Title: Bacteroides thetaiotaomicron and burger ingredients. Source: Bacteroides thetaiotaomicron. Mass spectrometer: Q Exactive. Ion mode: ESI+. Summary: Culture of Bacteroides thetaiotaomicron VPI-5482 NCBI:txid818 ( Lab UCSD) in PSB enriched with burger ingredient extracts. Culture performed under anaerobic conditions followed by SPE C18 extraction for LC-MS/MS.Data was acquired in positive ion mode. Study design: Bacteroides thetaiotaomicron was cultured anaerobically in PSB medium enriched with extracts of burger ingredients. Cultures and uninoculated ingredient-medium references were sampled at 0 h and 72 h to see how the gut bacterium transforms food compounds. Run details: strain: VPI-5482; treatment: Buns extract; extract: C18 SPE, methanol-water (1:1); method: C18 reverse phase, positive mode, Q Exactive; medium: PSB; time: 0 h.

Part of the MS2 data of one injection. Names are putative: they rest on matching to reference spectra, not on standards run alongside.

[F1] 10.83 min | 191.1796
55.055 / 8.9 (C4H7+), 67.055 / 10.4 (C5H7+), 69.070 / 7.8 (C5H9+), 79.055 / 8.9 (C6H7+), 81.070 / 16.3 (C6H9+),
83.086 / 9.1 (C6H11+), 93.070 / 28.9 (C7H9+), 95.086 / 28.5 (C7H11+), 107.086 / 33.8 (C8H11+), 109.101 / 27.7 (C8H13+),
121.101 / 49.0 (C9H13+), 135.117 / 61.7 (C10H15+), 149.133 / 26.6 (C11H17+), 191.180 / 100.0 (precursor)
Result: Composition C14H23+; not identified further. Confidence 1.00.

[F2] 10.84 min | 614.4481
57.034 / 100.0 (C3H5O+), 59.050 / 33.7 (C3H7O+), 69.070 / 3.3, 81.070 / 8.2 (C6H9+), 87.044 / 4.5 (C4H7O2+),
89.060 / 9.4 (C4H9O2+), 97.065 / 6.0 (C6H9O+), 99.080 / 14.8 (C6H11O+), 101.096 / 7.3 (C6H13O+), 115.075 / 18.6 (C6H11O2+),
117.091 / 3.2, 136.046 / 3.9, 157.123 / 47.3 (C9H17O2+), 175.133 / 3.4
Result: Likely formula C30H60O11 ([M+NH4]+, ion C30H64NO11+). Confidence 0.96.
Possible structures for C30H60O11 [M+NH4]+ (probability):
  C=CCOCC(C)OCC(C)OCC(C)OCC(C)OCC(C)OCC(C)OCC(C)OCCOCCOCCO (in silico) 0.07
  CC(O)COC(C)COC(C)COC(C)COC(C)COC(C)COC(C)COC(C)COC(C)COCC1CO1 (in silico) 0.03
  not listed 0.90

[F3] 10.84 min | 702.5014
57.034 / 100.0 (C3H5O+), 59.050 / 25.1 (C3H7O+), 81.070 / 3.7, 89.060 / 7.1 (C4H9O2+), 99.081 / 16.8 (C6H11O+),
101.096 / 4.4 (C6H13O+), 115.075 / 20.1 (C6H11O2+), 117.091 / 4.6 (C6H13O2+), 131.856 / 3.0, 133.086 / 7.5 (C6H13O3+),
157.123 / 30.1 (C9H17O2+), 243.287 / 3.1
Result: Likely formula C34H68O13 ([M+NH4]+, ion C34H72NO13+). Confidence 0.95.

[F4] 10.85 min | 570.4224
57.034 / 100.0 (C3H5O+), 59.050 / 25.4 (C3H7O+), 81.070 / 6.1 (C6H9+), 87.044 / 3.2, 89.060 / 7.2 (C4H9O2+),
97.065 / 6.2 (C6H9O+), 99.081 / 14.8 (C6H11O+), 101.096 / 4.1 (C6H13O+), 115.076 / 20.7 (C6H11O2+), 157.122 / 46.8 (C9H17O2+),
215.165 / 5.1 (C12H23O3+)
Result: Likely formula C28H56O10 ([M+NH4]+, ion C28H60NO10+). Confidence 0.93.

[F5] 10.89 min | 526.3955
57.034 / 100.0 (C3H5O+), 59.050 / 33.0 (C3H7O+), 81.070 / 7.8 (C6H9+), 87.044 / 4.2 (C4H7O2+), 97.065 / 6.1 (C6H9O+),
99.081 / 16.7 (C6H11O+), 101.096 / 5.7 (C6H13O+), 103.076 / 3.2, 115.076 / 25.5 (C6H11O2+), 117.091 / 5.4 (C6H13O2+),
123.117 / 5.3 (C9H15+), 157.123 / 49.4 (C9H17O2+), 215.165 / 3.8
Result: Likely formula C26H52O9 ([M+NH4]+, ion C26H56NO9+). Likely class: Organooxygen compounds. Confidence 0.91.

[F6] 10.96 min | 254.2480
57.070 / 24.7 (C4H9+), 69.070 / 41.9 (C5H9+), 81.070 / 24.3 (C6H9+), 83.086 / 49.2 (C6H11+), 95.086 / 23.3 (C7H11+),
97.101 / 39.5 (C7H13+), 109.101 / 16.9 (C8H13+), 114.091 / 18.2 (C6H12NO+), 121.101 / 18.5 (C9H13+), 135.117 / 25.0 (C10H15+),
149.133 / 20.5, 219.211 / 43.8 (C16H27+), 237.222 / 30.2 (C16H29O+), 254.248 / 100.0 (precursor)
Result: Composition C16H32NO+; not identified further. Confidence 1.00.

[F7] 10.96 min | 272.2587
57.070 / 13.8 (C4H9+), 69.070 / 23.9 (C5H9+), 81.070 / 16.5 (C6H9+), 83.086 / 30.9 (C6H11+), 95.086 / 13.8 (C7H11+),
97.101 / 26.8 (C7H13+), 109.101 / 10.6 (C8H13+), 114.091 / 11.7 (C6H12NO+), 121.101 / 14.0 (C9H13+), 135.117 / 19.6 (C10H15+),
149.133 / 15.1 (C11H17+), 219.211 / 35.4 (C16H27+), 237.222 / 30.5 (C16H29O+), 254.248 / 100.0 (C16H32NO+)
Result: Likely formula C16H33NO2 ([M+H]+, ion C16H34NO2+). Confidence 0.73.
Possible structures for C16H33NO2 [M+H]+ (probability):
  16-hydroxyhexadecanamide, NC(=O)CCCCCCCCCCCCCCCO 0.11
  9-hydroxyhexadecanamide, CCCCCCCC(O)CCCCCCCC(N)=O 0.11
  CCCCCCC(O)CCCCCCCCC(N)=O (in silico) 0.06
  not listed 0.72

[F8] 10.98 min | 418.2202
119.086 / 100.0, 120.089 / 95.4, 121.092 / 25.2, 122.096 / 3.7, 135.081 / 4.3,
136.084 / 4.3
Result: Not annotated.

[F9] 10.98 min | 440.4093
57.070 / 5.1 (C4H9+), 62.061 / 20.6 (C2H8NO+), 81.070 / 3.8 (C6H9+), 84.081 / 4.1 (C5H10N+), 85.065 / 9.9 (C5H9O+),
102.091 / 20.2 (C5H12NO+), 123.117 / 4.1 (C9H15+), 283.263 / 59.8 (C18H35O2+), 300.290 / 10.6 (C18H38NO2+), 340.321 / 82.8 (C21H42NO2+),
440.410 / 100.0 (precursor)
Result: Likely formula C27H53NO3 ([M+H]+, ion C27H54NO3+). Confidence 0.98.
Possible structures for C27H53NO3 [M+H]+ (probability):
  CCCCCCCCCCCCCCCC(=O)OCCN1C(C)(C)CC(O)CC1(C)C (in silico) 0.20
  not listed 0.80

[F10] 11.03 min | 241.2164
57.070 / 96.7 (C4H9+), 69.070 / 97.0 (C5H9+), 71.086 / 66.7 (C5H11+), 81.070 / 65.5 (C6H9+), 83.086 / 87.5 (C6H11+),
95.086 / 64.1 (C7H11+), 97.101 / 60.4 (C7H13+), 107.086 / 44.0 (C8H11+), 109.101 / 52.8 (C8H13+), 121.101 / 58.7 (C9H13+),
135.117 / 75.3, 149.133 / 73.8, 205.195 / 100.0 (C15H25+), 223.206 / 54.5 (C15H27O+)
Result: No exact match. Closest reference: 16-hydroxypalmitic acid, O=C(O)CCCCCCCCCCCCCCCO ([M+H-H2O]+ 255.2319), shifted by -14.0157 (-CH2). That gives C15H29O2+.

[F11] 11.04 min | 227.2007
69.070 / 60.0 (C5H9+), 81.070 / 21.0 (C6H9+), 83.086 / 38.2 (C6H11+), 85.065 / 23.4 (C5H9O+), 95.086 / 99.5 (C7H11+),
107.086 / 35.5 (C8H11+), 109.101 / 92.3 (C8H13+), 121.101 / 58.9 (C9H13+), 123.117 / 48.8 (C9H15+), 135.117 / 57.0,
149.133 / 60.5 (C11H17+), 151.148 / 100.0 (C11H19+), 191.179 / 94.4 (C14H23+), 227.200 / 18.7 (precursor)
Result: Likely formula C14H26O2 ([M+H]+, ion C14H27O2+). Confidence 0.95.

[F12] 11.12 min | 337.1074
135.044 / 100.0 (C8H7O2+), 173.060 / 16.6 (C11H9O2+), 185.060 / 31.1 (C12H9O2+), 187.076 / 14.0 (C12H11O2+), 215.071 / 19.2 (C13H11O3+),
231.080 / 9.3 (C17H11O+), 237.055 / 11.5 (C15H9O3+), 261.091 / 24.0 (C18H13O2+), 266.057 / 11.2 (C16H10O4+•), 267.065 / 35.3 (C16H11O4+),
277.085 / 13.1 (C18H13O3+), 289.086 / 46.2 (C19H13O3+), 319.097 / 32.9 (C20H15O4+), 337.109 / 19.6 (precursor)
Result: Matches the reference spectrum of Sesamin. Formula C20H18O6, ion [M+H-H2O]+, structure c1c(C2OCC3C(c4ccc5c(c4)OCO5)OCC23)ccc2c1OCO2.
